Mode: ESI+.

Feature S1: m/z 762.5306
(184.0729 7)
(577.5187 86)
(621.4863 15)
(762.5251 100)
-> Fragments are those of a phosphatidylserine. Mass fits PS 34:1, C40H76NO10P, as [M+H]+. Sum composition; the individual chains are not resolved. Retention 5.8 min.
Assigned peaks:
762.5251: precursor
621.4863: C34H70O7P+ (C6H7NO3 lost)
577.5187: C37H69O4+ (C3H8NO6P lost)

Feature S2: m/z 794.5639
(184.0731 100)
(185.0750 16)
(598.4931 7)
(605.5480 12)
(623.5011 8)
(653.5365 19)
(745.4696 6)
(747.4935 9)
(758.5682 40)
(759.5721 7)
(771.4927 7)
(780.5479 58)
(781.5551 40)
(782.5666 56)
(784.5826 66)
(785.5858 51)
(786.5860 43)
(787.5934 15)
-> The ion is best explained as C45H81NO8P+. Retention 6.6 min.
Assigned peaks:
605.5480: C39H73O4+ (C6H8NO4P lost)
598.4931: C35H69NO4P+ (C10H12O4 lost)
184.0731: C5H15NO4P+

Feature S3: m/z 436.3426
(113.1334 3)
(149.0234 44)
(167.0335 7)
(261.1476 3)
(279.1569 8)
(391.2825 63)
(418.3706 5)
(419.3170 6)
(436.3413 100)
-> Ion C26H46NO4+, likely [M+NH4]+ of C26H42O4; structure open. Estimated probability 0.94. Retention 4.1 min.
Assigned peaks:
436.3413: precursor
419.3170: C26H43O4+ (NH3 lost)
391.2825: C24H39O4+ (C2H7N lost)
167.0335: C8H7O4+
149.0234: C8H5O3+
113.1334: C8H17+

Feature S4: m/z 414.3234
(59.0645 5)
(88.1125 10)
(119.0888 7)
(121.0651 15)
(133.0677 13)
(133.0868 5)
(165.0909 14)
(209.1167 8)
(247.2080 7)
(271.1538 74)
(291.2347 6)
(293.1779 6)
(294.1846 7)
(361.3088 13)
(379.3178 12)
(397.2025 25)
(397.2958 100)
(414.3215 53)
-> Ion C23H44NO5+, likely [M+NH4]+ of C23H40O5; structure open. Estimated probability 0.91. Retention 1.5 min.
Assigned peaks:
414.3215: precursor
397.2958: C23H41O5+ (NH3 lost)
271.1538: C14H23O5+ (C9H21N lost)
209.1167: C12H17O3+
165.0909: C10H13O2+
121.0651: C8H9O+
Structure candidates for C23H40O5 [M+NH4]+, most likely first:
CCCCCCC(C)(C)c1ccc(OCCOCCOCCOCCO)cc1, p=0.31
nonoxynol 4, CCCCCCCCCc1ccc(OCCOCCOCCOCCO)cc1, p=0.18
CC(C)CCCCCCc1ccc(OCCOCCOCCOCCO)cc1, p=0.05
CCCCCC(C)(CC)c1ccc(OCCOCCOCCOCCO)cc1, p=0.03
none of these, p=0.43

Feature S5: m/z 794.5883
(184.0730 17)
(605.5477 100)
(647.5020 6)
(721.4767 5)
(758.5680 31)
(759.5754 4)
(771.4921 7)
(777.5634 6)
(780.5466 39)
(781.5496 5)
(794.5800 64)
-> Precursor ion composition C42H85NO10P+; no structure assigned. Retention 6.5 min.
Assigned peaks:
777.5634: C42H82O10P+ (NH3 lost)
758.5680: C42H81NO8P+ (2 H2O lost)
647.5020: C36H72O7P+ (C6H13NO3 lost)
605.5477: C39H73O4+ (C3H12NO6P lost)
184.0730: C5H15NO4P+

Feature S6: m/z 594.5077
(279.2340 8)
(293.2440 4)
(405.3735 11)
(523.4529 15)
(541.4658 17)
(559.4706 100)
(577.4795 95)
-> Ion C36H68NO5+, likely [M+NH4]+ of C36H64O5; structure open. Estimated probability 0.86. Retention 3.5 min.
Assigned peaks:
577.4795: C36H65O5+ (NH3 lost)
559.4706: C36H63O4+ (H2O + NH3 lost)
523.4529: C36H59O2+ (H9NO3 lost)
405.3735: C27H49O2+ (C9H19NO3 lost)

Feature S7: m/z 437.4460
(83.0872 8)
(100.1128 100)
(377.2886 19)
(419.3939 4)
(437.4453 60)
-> Ion C28H57N2O+, likely [M+H]+ of C28H56N2O; structure open. Estimated probability 0.94. Retention 4.5 min.
Assigned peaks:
437.4453: precursor
100.1128: C6H14N+

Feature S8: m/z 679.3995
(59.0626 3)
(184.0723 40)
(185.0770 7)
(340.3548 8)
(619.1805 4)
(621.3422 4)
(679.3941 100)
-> Unknown. Retention 5.3 min.

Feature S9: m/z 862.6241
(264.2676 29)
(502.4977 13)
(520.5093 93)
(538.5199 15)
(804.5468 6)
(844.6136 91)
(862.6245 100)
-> [M+H]+ of Hex2Cer 18:1;O2/16:0, C46H87NO13; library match, given at the level the spectrum supports. Retention 5.9 min.
Assigned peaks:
862.6245: precursor
804.5468: C42H78NO13+ (C4H10 lost)
538.5199: C34H68NO3+
520.5093: C34H66NO2+
502.4977: C34H64NO+
264.2676: C18H34N+

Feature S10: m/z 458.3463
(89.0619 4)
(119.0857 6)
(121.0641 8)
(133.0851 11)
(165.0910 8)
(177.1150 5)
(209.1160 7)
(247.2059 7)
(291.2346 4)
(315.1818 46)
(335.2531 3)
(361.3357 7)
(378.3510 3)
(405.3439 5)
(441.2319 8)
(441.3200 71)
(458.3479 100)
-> Ion C25H48NO6+, likely [M+NH4]+ of C25H44O6; structure open. Estimated probability 0.96. Retention 1.5 min.
Assigned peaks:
458.3479: precursor
441.3200: C25H45O6+ (NH3 lost)
315.1818: C16H27O6+ (C9H21N lost)
247.2059: C17H27O+
165.0910: C10H13O2+
121.0641: C8H9O+
119.0857: C9H11+
Structure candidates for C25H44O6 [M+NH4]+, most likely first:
CCCCCCC(C)(C)c1ccc(OCCOCCOCCOCCOCCO)cc1, p=0.50
CCCCCCCCCc1ccc(OCCOCCOCCOCCOCCO)cc1, p=0.06
CCC(C)CCC(CC)c1ccc(OCCOCCOCCOCCOCCO)cc1, p=0.04
CCCCCC(C)(CC)c1ccc(OCCOCCOCCOCCOCCO)cc1, p=0.04
none of these, p=0.36

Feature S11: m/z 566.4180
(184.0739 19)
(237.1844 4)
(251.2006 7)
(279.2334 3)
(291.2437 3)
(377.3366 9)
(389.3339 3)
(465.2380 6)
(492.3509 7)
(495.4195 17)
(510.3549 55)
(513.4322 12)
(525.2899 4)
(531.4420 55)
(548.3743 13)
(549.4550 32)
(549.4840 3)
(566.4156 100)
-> Level 3: LPC 21:0 | C29H60NO7P | [M+H]+. Retention 3.1 min.
Assigned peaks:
566.4156: precursor
510.3549: C25H53NO7P+ (C4H8 lost)
495.4195: C27H60O5P+ (C2HNO2 lost)
279.2334: C18H31O2+
251.2006: C16H27O2+
237.1844: C15H25O2+
184.0739: C5H15NO4P+

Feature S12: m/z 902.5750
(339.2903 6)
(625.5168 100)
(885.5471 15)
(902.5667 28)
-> phosphatidylinositol; PI 38:5; C47H81O13P; [M+NH4]+. Retention 5.4 min.
Assigned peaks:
902.5667: precursor
885.5471: C47H82O13P+ (NH3 lost)
339.2903: C21H39O3+

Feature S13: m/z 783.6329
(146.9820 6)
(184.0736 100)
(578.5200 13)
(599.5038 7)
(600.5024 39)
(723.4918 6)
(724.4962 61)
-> Ion C45H88N2O6P+, likely [M+H]+ of C45H87N2O6P; structure open. Estimated probability 0.98. Retention 6.9 min.
Assigned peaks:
184.0736: C5H15NO4P+

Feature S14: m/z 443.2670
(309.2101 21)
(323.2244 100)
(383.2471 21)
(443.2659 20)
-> The ion is best explained as C20H43O8S+. Retention 3.1 min.
Assigned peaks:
443.2659: precursor
383.2471: C18H39O6S+ (C2H4O2 lost)
323.2244: C16H35O4S+ (C4H8O4 lost)
309.2101: C15H33O4S+ (C5H10O4 lost)

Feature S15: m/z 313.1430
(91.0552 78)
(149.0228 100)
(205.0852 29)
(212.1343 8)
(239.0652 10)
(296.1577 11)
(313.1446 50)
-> [M+H]+ of C19H20O4: Benzyl butyl phthalate, CCCCOC(=O)c1ccccc1C(=O)OCc1ccccc1, or an isomer much like it. Estimated probability 0.94. Retention 3.5 min.
Assigned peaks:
313.1446: precursor
205.0852: C12H13O3+ (C7H8O lost)
149.0228: C8H5O3+ (C11H16O lost)
91.0552: C7H7+
Structure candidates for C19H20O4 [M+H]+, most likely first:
Benzyl butyl phthalate, CCCCOC(=O)c1ccccc1C(=O)OCc1ccccc1, p=0.94
none of these, p=0.06

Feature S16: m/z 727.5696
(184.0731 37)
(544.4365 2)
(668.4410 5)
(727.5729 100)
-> Fragments are those of a sphingomyelin. Mass fits SM 36:3;O2, C41H79N2O6P, as [M+H]+. Retention 5.6 min.
Assigned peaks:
727.5729: precursor
184.0731: C5H15NO4P+

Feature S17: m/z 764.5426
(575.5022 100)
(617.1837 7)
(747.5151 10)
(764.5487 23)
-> Level 3: PG 34:2 | C40H75O10P | [M+NH4]+. Retention 5.4 min.
Assigned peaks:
764.5487: precursor
747.5151: C40H76O10P+ (NH3 lost)
575.5022: C37H67O4+ (C3H12NO6P lost)

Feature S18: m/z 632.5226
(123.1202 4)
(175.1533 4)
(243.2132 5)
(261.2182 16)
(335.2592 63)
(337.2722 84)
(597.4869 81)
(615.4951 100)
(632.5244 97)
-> Ion C39H70NO5+, likely [M+NH4]+ of C39H66O5; structure open. Estimated probability 0.99. Retention 6.9 min.
Assigned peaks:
632.5244: precursor
615.4951: C39H67O5+ (NH3 lost)
597.4869: C39H65O4+ (H2O + NH3 lost)
337.2722: C21H37O3+
335.2592: C21H35O3+

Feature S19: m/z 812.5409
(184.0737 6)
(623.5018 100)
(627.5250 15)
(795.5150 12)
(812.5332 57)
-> PG 38:6, C44H75O10P, [M+NH4]+; phosphatidylglycerol (or its isomer BMP) by its class-specific fragments. Only the total of carbons and double bonds is known. Retention 5.3 min.
Assigned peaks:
795.5150: C44H76O10P+ (NH3 lost)

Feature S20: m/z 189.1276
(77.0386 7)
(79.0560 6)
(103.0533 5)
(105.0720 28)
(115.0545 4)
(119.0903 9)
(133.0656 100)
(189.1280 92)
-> The ion is C13H17O+. Estimated probability 0.99. Retention 1.5 min.
Assigned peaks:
189.1280: precursor
133.0656: C9H9O+ (C4H8 lost)
115.0545: C9H7+ (C4H10O lost)
103.0533: C8H7+ (C5H10O lost)
77.0386: C6H5+ (C7H12O lost)
Structure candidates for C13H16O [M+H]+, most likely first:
1-(4-ethylphenyl)-3-methylbut-2-en-1-one, CCc1ccc(C(=O)C=C(C)C)cc1, p=0.12
none of these, p=0.88

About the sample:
Source: Homo sapiens
Study design: Postmortem serum from infants who died of Sudden Infant Death Syndrome was compared with control infants by lipidomics. Pooled plasma, experiment pool and lipid standard runs serve as quality and reference samples.
Method: positive mode
Clinical group: Sudden Infant Death Syndrome
Material: postmortem serum
Project: Metabolomics Workbench ST000673 - GNPS - Lipidomics in (SIDS) Sudden Infant Death Syndrome
Keywords: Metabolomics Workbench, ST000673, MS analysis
